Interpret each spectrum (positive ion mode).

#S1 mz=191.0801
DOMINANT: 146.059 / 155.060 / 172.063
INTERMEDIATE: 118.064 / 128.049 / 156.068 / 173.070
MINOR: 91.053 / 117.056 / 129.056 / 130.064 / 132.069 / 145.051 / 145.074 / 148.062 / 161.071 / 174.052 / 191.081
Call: C10H11N2O2+; most likely C10H10N2O2 as [M+H]+. No structure assigned. (p = 0.82). tR 46 s.
Chance of each structure for C10H10N2O2 [M+H]+: 4,5-diaminonaphthalene-1,8-diol, Nc1ccc(O)c2c(O)ccc(N)c12, p=0.06; 4,8-diaminonaphthalene-1,5-diol, Nc1ccc(O)c2c(N)ccc(O)c12, p=0.04; 1,5-diaminonaphthalene-2,6-diol, Nc1c(O)ccc2c(N)c(O)ccc12, p=0.03; other, p=0.87
Peak formulas, by exact mass: 91.053 = C7H7+ loss of C3H4N2O2; 118.064 = C8H8N+ loss of C2H3NO2; 128.049 = C9H6N+ loss of CH5NO2; 130.064 = C9H8N+ loss of CH3NO2; 145.074 = C9H9N2+ loss of CH2O2; 146.059 = C9H8NO+ loss of CH3NO; 155.060 = C10H7N2+ loss of 2 H2O; 161.071 = C9H9N2O+ loss of CH2O; 173.070 = C10H9N2O+ loss of H2O; 174.052 = C10H8NO2+ loss of NH3; 191.081 = C10H11N2O2+ (precursor)

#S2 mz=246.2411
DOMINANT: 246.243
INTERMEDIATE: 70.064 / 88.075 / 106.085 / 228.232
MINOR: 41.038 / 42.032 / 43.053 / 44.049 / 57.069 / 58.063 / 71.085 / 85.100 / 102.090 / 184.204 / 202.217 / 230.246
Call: Ion formula C14H32NO2+; adduct and structure open. (p = 1.00). tR 49 s.
Peak formulas, by exact mass: 41.038 = C3H5+; 43.053 = C3H7+; 57.069 = C4H9+ loss of C10H23NO2; 71.085 = C5H11+ loss of C9H21NO2; 85.100 = C6H13+ loss of C8H19NO2; 184.204 = C12H26N+ loss of C2H6O2; 202.217 = C12H28NO+ loss of C2H4O; 228.232 = C14H30NO+ loss of H2O; 246.243 = C14H32NO2+ (precursor)

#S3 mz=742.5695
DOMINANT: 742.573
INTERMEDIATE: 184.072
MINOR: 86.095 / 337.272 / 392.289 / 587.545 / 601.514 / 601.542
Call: Level 3: PC O-34:3 | C42H80NO7P | [M+H]+. tR 51 s.
Peak formulas, by exact mass: 184.072 = C5H15NO4P+; 337.272 = C21H37O3+; 742.573 = C42H81NO7P+ (precursor)

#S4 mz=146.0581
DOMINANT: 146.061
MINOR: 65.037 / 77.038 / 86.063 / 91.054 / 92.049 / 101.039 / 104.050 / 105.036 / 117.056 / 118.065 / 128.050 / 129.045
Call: Ion formula C9H8NO+; adduct and structure open. Likely class: Quinolines and derivatives. (p = 1.00). tR 52 s.
Peak formulas, by exact mass: 65.037 = C5H5+ loss of C4H3NO; 77.038 = C6H5+ loss of C3H3NO; 91.054 = C7H7+ loss of C2HNO; 92.049 = C6H6N+ loss of C3H2O; 101.039 = C8H5+ loss of CH3NO; 104.050 = C7H6N+ loss of C2H2O; 118.065 = C8H8N+ loss of CO; 128.050 = C9H6N+ loss of H2O; 146.061 = C9H8NO+ (precursor)

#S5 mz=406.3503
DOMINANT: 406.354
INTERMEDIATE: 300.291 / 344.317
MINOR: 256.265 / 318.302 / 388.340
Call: Ion formula C22H48NO5+; adduct and structure open. May be an in-source fragment. (p = 0.99). tR 53 s.
Peak formulas, by exact mass: 256.265 = C16H34NO+ loss of C6H14O4; 300.291 = C18H38NO2+ loss of C4H10O3; 318.302 = C18H40NO3+ loss of C4H8O2; 344.317 = C20H42NO3+ loss of C2H6O2; 406.354 = C22H48NO5+ (precursor)

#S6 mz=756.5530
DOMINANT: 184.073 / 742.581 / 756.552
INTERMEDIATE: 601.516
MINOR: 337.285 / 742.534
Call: Level 3: PC 34:3 | C42H78NO8P | [M+H]+. tR 53 s.
Peak formulas, by exact mass: 184.073 = C5H15NO4P+; 601.516 = C39H69O4+ loss of C3H10NO4P; 742.534 = C41H77NO8P+ loss of CH2; 756.552 = C42H79NO8P+ (precursor)

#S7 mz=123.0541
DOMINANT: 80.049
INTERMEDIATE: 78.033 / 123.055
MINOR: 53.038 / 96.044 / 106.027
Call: [M+H]+, C6H6N2O, N=C(O)c1cccnc1, Nicotinamide [level 2]. Compound class: Pyridines and derivatives. tR 54 s.
Peak formulas, by exact mass: 53.038 = C4H5+ loss of C2H2N2O; 78.033 = C5H4N+ loss of CH3NO; 80.049 = C5H6N+ loss of HNCO; 96.044 = C5H6NO+ loss of HCN; 106.027 = C6H4NO+ loss of NH3; 123.055 = C6H7N2O+ (precursor)

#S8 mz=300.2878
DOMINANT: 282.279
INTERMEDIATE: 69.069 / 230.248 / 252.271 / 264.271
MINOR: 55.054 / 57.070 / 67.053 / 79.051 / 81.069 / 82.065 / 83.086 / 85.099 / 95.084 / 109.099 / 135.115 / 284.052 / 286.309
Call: C18H38NO2+; most likely C18H37NO2 as [M+H]+. No structure assigned. (p = 0.94). tR 56 s.
Peak formulas, by exact mass: 55.054 = C4H7+; 57.070 = C4H9+; 67.053 = C5H7+; 69.069 = C5H9+; 81.069 = C6H9+; 82.065 = C5H8N+; 83.086 = C6H11+; 85.099 = C6H13+; 95.084 = C7H11+; 135.115 = C10H15+ loss of C8H23NO2; 230.248 = C14H32NO+ loss of C4H6O; 282.279 = C18H36NO+ loss of H2O

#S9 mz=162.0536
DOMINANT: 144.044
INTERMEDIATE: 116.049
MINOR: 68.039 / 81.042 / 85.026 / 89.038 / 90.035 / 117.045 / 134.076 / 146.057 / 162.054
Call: Ion formula C9H8NO2+; adduct and structure open. (p = 1.00). tR 58 s.
Peak formulas, by exact mass: 89.038 = C7H5+ loss of C2H3NO2; 90.035 = C6H4N+ loss of C3H4O2; 116.049 = C8H6N+ loss of CH2O2; 144.044 = C9H6NO+ loss of H2O; 162.054 = C9H8NO2+ (precursor)

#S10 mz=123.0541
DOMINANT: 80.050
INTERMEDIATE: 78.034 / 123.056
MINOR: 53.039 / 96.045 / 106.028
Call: Nicotinamide, C6H6N2O, [M+H]+, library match (level 2). SMILES N=C(O)c1cccnc1. Class: Pyridines and derivatives. tR 59 s.
Peak formulas, by exact mass: 53.039 = C4H5+ loss of C2H2N2O; 78.034 = C5H4N+ loss of CH3NO; 80.050 = C5H6N+ loss of HNCO; 96.045 = C5H6NO+ loss of HCN; 106.028 = C6H4NO+ loss of NH3; 123.056 = C6H7N2O+ (precursor)

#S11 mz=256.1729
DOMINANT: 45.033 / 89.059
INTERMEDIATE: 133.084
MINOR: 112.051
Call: C10H26NO6+; most likely C10H22O6 as [M+NH4]+. No structure assigned. Likely class: Organooxygen compounds. (p = 0.95). tR 59 s.
Chance of each structure for C10H22O6 [M+NH4]+: pentaethylene glycol, OCCOCCOCCOCCOCCO, p=0.16; other, p=0.84
Peak formulas, by exact mass: 45.033 = C2H5O+; 89.059 = C4H9O2+ loss of C6H17NO4; 133.084 = C6H13O3+ loss of C4H13NO3

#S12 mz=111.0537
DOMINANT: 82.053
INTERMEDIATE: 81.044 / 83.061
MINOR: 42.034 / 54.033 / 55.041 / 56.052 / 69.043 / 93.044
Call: C5H7N2O+; most likely C5H6N2O as [M+H]+. No structure assigned. Likely class: Azoles. (p = 0.99). tR 60 s.
Chance of each structure for C5H6N2O [M+H]+: Imidazole-4-acetaldehyde, O=CCc1c[nH]cn1, p=0.49; other, p=0.51
Peak formulas, by exact mass: 42.034 = C2H4N+ loss of C3H3NO; 81.044 = C4H5N2+ loss of CH2O; 83.061 = C4H7N2+ loss of CO; 93.044 = C5H5N2+ loss of H2O

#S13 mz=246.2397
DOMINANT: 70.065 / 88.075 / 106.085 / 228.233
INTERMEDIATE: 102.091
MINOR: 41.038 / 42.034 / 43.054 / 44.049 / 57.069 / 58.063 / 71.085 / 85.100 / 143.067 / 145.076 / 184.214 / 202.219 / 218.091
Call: Ion formula C14H32NO2+; adduct and structure open. (p = 1.00). tR 70 s.
Peak formulas, by exact mass: 43.054 = C3H7+; 57.069 = C4H9+ loss of C10H23NO2; 71.085 = C5H11+ loss of C9H21NO2; 85.100 = C6H13+ loss of C8H19NO2; 228.233 = C14H30NO+ loss of H2O

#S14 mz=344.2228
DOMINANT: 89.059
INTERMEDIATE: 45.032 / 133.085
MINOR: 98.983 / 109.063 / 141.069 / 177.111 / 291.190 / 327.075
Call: C14H30O8, seen as [M+NH4]+; assigned to heptaethylene glycol, OCCOCCOCCOCCOCCOCCOCCO. Likely class: Organooxygen compounds. (p = 0.93). tR 70 s.
Chance of each structure for C14H30O8 [M+NH4]+: heptaethylene glycol, OCCOCCOCCOCCOCCOCCOCCO, p=0.93; other, p=0.07
Peak formulas, by exact mass: 45.032 = C2H5O+; 89.059 = C4H9O2+; 133.085 = C6H13O3+; 141.069 = C11H9+; 177.111 = C8H17O4+ loss of C6H17NO4

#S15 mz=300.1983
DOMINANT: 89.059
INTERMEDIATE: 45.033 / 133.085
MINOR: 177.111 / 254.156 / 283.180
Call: C12H26O7, seen as [M+NH4]+; assigned to Hexaethylene glycol, OCCOCCOCCOCCOCCOCCO. (p = 0.91). tR 70 s.
Chance of each structure for C12H26O7 [M+NH4]+: Hexaethylene glycol, OCCOCCOCCOCCOCCOCCO, p=0.91; other, p=0.09
Peak formulas, by exact mass: 45.033 = C2H5O+; 89.059 = C4H9O2+; 133.085 = C6H13O3+ loss of C6H17NO4

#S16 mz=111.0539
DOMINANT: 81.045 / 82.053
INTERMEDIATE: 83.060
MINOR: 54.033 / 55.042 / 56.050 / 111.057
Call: C5H7N2O+; most likely C5H6N2O as [M+H]+. No structure assigned. Likely class: Azoles. (p = 1.00). tR 73 s.
Chance of each structure for C5H6N2O [M+H]+: Imidazole-4-acetaldehyde, O=CCc1c[nH]cn1, p=0.49; other, p=0.51
Peak formulas, by exact mass: 54.033 = C3H4N+ loss of C2H3NO; 81.045 = C4H5N2+ loss of CH2O; 83.060 = C4H7N2+ loss of CO

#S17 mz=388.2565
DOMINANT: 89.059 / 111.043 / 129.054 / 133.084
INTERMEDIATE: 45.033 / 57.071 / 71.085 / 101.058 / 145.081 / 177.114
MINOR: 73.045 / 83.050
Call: Ion formula C16H38NO9+; adduct and structure open. Likely class: Organooxygen compounds. (p = 0.95). tR 74 s.
Peak formulas, by exact mass: 45.033 = C2H5O+; 57.071 = C4H9+; 71.085 = C5H11+; 83.050 = C5H7O+; 89.059 = C4H9O2+; 101.058 = C5H9O2+; 111.043 = C6H7O2+; 129.054 = C6H9O3+; 133.084 = C6H13O3+

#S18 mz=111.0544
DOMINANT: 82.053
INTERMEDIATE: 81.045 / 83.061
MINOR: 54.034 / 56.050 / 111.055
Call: C5H7N2O+; most likely C5H6N2O as [M+H]+. No structure assigned. Likely class: Azoles. (p = 0.99). tR 75 s.
Chance of each structure for C5H6N2O [M+H]+: Imidazole-4-acetaldehyde, O=CCc1c[nH]cn1, p=0.49; other, p=0.51
Peak formulas, by exact mass: 54.034 = C3H4N+ loss of C2H3NO; 81.045 = C4H5N2+ loss of CH2O; 83.061 = C4H7N2+ loss of CO; 111.055 = C5H7N2O+ (precursor)

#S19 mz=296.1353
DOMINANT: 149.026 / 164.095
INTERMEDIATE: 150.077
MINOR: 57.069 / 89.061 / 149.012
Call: C12H18N5O4+; most likely C12H17N5O4 as [M+H]+. No structure assigned. Likely class: Purine nucleosides. (p = 0.92). tR 76 s.
Chance of each structure for C12H17N5O4 [M+H]+: N6,N6-Dimethyladenosine, CN(C)c1ncnc2c1ncn2C1OC(CO)C(O)C1O, p=0.30; n6-ethyladenosine, CCNc1ncnc2c1ncn2C1OC(CO)C(O)C1O, p=0.03; other, p=0.67
Peak formulas, by exact mass: 57.069 = C4H9+; 150.077 = C6H8N5+ loss of C6H10O4

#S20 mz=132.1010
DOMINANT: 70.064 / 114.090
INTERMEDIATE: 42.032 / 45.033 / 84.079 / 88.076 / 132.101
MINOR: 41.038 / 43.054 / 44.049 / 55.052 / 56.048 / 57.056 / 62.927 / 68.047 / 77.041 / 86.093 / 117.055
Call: Formula C6H13NO2, ion [M+H]+. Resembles 4-(2-Hydroxyethyl)morpholine (OCCN1CCOCC1) but not peak for peak; possibly an isomer. tR 77 s.
Peak formulas, by exact mass: 41.038 = C3H5+ loss of C3H9NO2; 42.032 = C2H4N+ loss of C4H10O2; 43.054 = C3H7+ loss of C3H7NO2; 44.049 = C2H6N+ loss of C4H8O2; 45.033 = C2H5O+ loss of C4H9NO; 56.048 = C3H6N+ loss of C3H8O2; 68.047 = C4H6N+ loss of C2H8O2; 70.064 = C4H8N+ loss of C2H6O2; 84.079 = C5H10N+ loss of CH4O2; 88.076 = C4H10NO+ loss of C2H4O; 114.090 = C6H12NO+ loss of H2O; 132.101 = C6H14NO2+ (precursor)

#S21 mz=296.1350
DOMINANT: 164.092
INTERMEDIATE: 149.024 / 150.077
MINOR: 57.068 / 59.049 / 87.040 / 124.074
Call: C12H18N5O4+; most likely C12H17N5O4 as [M+H]+. No structure assigned. Likely class: Purine nucleosides. (p = 0.93). tR 77 s.
Chance of each structure for C12H17N5O4 [M+H]+: N6,N6-Dimethyladenosine, CN(C)c1ncnc2c1ncn2C1OC(CO)C(O)C1O, p=0.30; n6-ethyladenosine, CCNc1ncnc2c1ncn2C1OC(CO)C(O)C1O, p=0.03; other, p=0.67
Peak formulas, by exact mass: 59.049 = C3H7O+; 149.024 = C8H5O3+ loss of C4H13N5O; 150.077 = C6H8N5+ loss of C6H10O4; 164.092 = C7H10N5+ loss of C5H8O4

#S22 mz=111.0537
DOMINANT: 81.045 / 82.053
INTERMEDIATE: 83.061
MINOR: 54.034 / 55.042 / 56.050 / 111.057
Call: C5H7N2O+; most likely C5H6N2O as [M+H]+. No structure assigned. Likely class: Azoles. (p = 1.00). tR 77 s.
Chance of each structure for C5H6N2O [M+H]+: Imidazole-4-acetaldehyde, O=CCc1c[nH]cn1, p=0.49; other, p=0.51
Peak formulas, by exact mass: 81.045 = C4H5N2+ loss of CH2O; 83.061 = C4H7N2+ loss of CO

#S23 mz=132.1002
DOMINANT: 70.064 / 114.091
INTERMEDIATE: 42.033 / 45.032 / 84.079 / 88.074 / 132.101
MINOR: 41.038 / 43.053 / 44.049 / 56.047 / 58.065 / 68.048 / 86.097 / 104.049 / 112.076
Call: C6H13NO2, [M+H]+: 4-(2-Hydroxyethyl)morpholine or an isomer (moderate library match). OCCN1CCOCC1. tR 77 s.
Peak formulas, by exact mass: 41.038 = C3H5+ loss of C3H9NO2; 42.033 = C2H4N+ loss of C4H10O2; 43.053 = C3H7+ loss of C3H7NO2; 44.049 = C2H6N+ loss of C4H8O2; 45.032 = C2H5O+ loss of C4H9NO; 58.065 = C3H8N+ loss of C3H6O2; 68.048 = C4H6N+ loss of C2H8O2; 70.064 = C4H8N+ loss of C2H6O2; 84.079 = C5H10N+ loss of CH4O2; 86.097 = C5H12N+ loss of CH2O2; 88.074 = C4H10NO+ loss of C2H4O; 114.091 = C6H12NO+ loss of H2O; 132.101 = C6H14NO2+ (precursor)

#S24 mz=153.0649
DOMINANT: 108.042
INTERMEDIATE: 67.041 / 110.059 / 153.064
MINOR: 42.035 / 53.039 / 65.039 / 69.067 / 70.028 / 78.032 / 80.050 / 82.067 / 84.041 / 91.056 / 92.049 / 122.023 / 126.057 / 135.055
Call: Neutral formula C7H8N2O2 ([M+H]+); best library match N1-Methyl-2-pyridone-5-carboxamide, SMILES Cn1cc(C(=N)O)ccc1=O. Compound class: Pyridines and derivatives. tR 79 s.
Peak formulas, by exact mass: 42.035 = C2H4N+ loss of C5H5NO2; 53.039 = C4H5+ loss of C3H4N2O2; 65.039 = C5H5+ loss of C2H4N2O2; 70.028 = C3H4NO+ loss of C4H5NO; 78.032 = C5H4N+ loss of C2H5NO2; 80.050 = C5H6N+ loss of C2H3NO2; 82.067 = C5H8N+ loss of C2HNO2; 92.049 = C6H6N+ loss of CH3NO2; 108.042 = C6H6NO+ loss of CH3NO; 110.059 = C6H8NO+ loss of HNCO; 122.023 = C6H4NO2+ loss of CH5N; 135.055 = C7H7N2O+ loss of H2O; 153.064 = C7H9N2O2+ (precursor)

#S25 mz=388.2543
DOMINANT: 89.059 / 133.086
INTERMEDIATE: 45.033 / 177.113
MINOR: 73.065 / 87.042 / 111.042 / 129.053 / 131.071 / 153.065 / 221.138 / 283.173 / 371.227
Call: Ion formula C16H38NO9+; adduct and structure open. Likely class: Organooxygen compounds. (p = 1.00). tR 79 s.
Peak formulas, by exact mass: 45.033 = C2H5O+; 89.059 = C4H9O2+; 129.053 = C6H9O3+; 133.086 = C6H13O3+; 371.227 = C16H35O9+ loss of NH3

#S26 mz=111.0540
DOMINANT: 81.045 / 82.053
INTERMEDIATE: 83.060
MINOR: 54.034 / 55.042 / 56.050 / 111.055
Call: C5H7N2O+; most likely C5H6N2O as [M+H]+. No structure assigned. Likely class: Azoles. (p = 1.00). tR 80 s.
Chance of each structure for C5H6N2O [M+H]+: Imidazole-4-acetaldehyde, O=CCc1c[nH]cn1, p=0.49; other, p=0.51
Peak formulas, by exact mass: 54.034 = C3H4N+ loss of C2H3NO; 81.045 = C4H5N2+ loss of CH2O; 83.060 = C4H7N2+ loss of CO; 111.055 = C5H7N2O+ (precursor)

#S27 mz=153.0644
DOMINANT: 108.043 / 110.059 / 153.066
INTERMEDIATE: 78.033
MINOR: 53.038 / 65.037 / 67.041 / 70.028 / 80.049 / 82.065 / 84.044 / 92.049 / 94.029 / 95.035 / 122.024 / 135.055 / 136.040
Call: [M+H]+ of N1-Methyl-2-pyridone-5-carboxamide (C7H8N2O2); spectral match. Cn1cc(C(=N)O)ccc1=O. Belongs to Organoheterocyclic compounds / Pyridines and derivatives. tR 84 s.
Peak formulas, by exact mass: 53.038 = C4H5+ loss of C3H4N2O2; 65.037 = C5H5+ loss of C2H4N2O2; 70.028 = C3H4NO+ loss of C4H5NO; 78.033 = C5H4N+ loss of C2H5NO2; 80.049 = C5H6N+ loss of C2H3NO2; 82.065 = C5H8N+ loss of C2HNO2; 84.044 = C4H6NO+ loss of C3H3NO; 92.049 = C6H6N+ loss of CH3NO2; 94.029 = C5H4NO+ loss of C2H5NO; 108.043 = C6H6NO+ loss of CH3NO; 110.059 = C6H8NO+ loss of HNCO; 122.024 = C6H4NO2+ loss of CH5N; 135.055 = C7H7N2O+ loss of H2O; 136.040 = C7H6NO2+ loss of NH3; 153.066 = C7H9N2O2+ (precursor)

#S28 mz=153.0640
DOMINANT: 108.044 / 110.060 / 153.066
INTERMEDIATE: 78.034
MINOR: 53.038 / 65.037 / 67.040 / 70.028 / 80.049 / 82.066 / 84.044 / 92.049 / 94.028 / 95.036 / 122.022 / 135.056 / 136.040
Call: Level 2: N1-Methyl-2-pyridone-5-carboxamide | C7H8N2O2 | [M+H]+ | Cn1cc(C(=N)O)ccc1=O. (Organoheterocyclic compounds > Pyridines and derivatives). tR 84 s.
Peak formulas, by exact mass: 53.038 = C4H5+ loss of C3H4N2O2; 65.037 = C5H5+ loss of C2H4N2O2; 70.028 = C3H4NO+ loss of C4H5NO; 78.034 = C5H4N+ loss of C2H5NO2; 80.049 = C5H6N+ loss of C2H3NO2; 82.066 = C5H8N+ loss of C2HNO2; 84.044 = C4H6NO+ loss of C3H3NO; 92.049 = C6H6N+ loss of CH3NO2; 94.028 = C5H4NO+ loss of C2H5NO; 108.044 = C6H6NO+ loss of CH3NO; 110.060 = C6H8NO+ loss of HNCO; 122.022 = C6H4NO2+ loss of CH5N; 135.056 = C7H7N2O+ loss of H2O; 136.040 = C7H6NO2+ loss of NH3; 153.066 = C7H9N2O2+ (precursor)

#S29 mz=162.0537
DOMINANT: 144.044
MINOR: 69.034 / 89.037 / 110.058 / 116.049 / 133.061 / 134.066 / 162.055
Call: C9H8NO2+; most likely C9H7NO2 as [M+H]+. No structure assigned. (p = 0.97). tR 84 s.
Chance of each structure for C9H7NO2 [M+H]+: 2,4-Quinolinediol, Oc1cc(O)c2ccccc2n1, p=0.21; 2,8-Quinolinediol, O=c1ccc2cccc(O)c2[nH]1, p=0.06; quinoline-2,6-diol, Oc1ccc2nc(O)ccc2c1, p=0.04; 7-hydroxy-1H-quinolin-2-one, O=c1ccc2ccc(O)cc2[nH]1, p=0.04; other, p=0.65
Peak formulas, by exact mass: 89.037 = C7H5+ loss of C2H3NO2; 116.049 = C8H6N+ loss of CH2O2; 144.044 = C9H6NO+ loss of H2O; 162.055 = C9H8NO2+ (precursor)

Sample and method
Preparation in this study: UPLC-QTOF-MS of vinegar, positive mode.
Study design: Metabolites in vinegar were profiled by UPLC-QTOF-MS.
Method: positive mode UPLC-QTOF
Run type: pooled QC
Dataset: Analysis of metabolites in vinegar using UPLC-Qtof-MS
MassIVE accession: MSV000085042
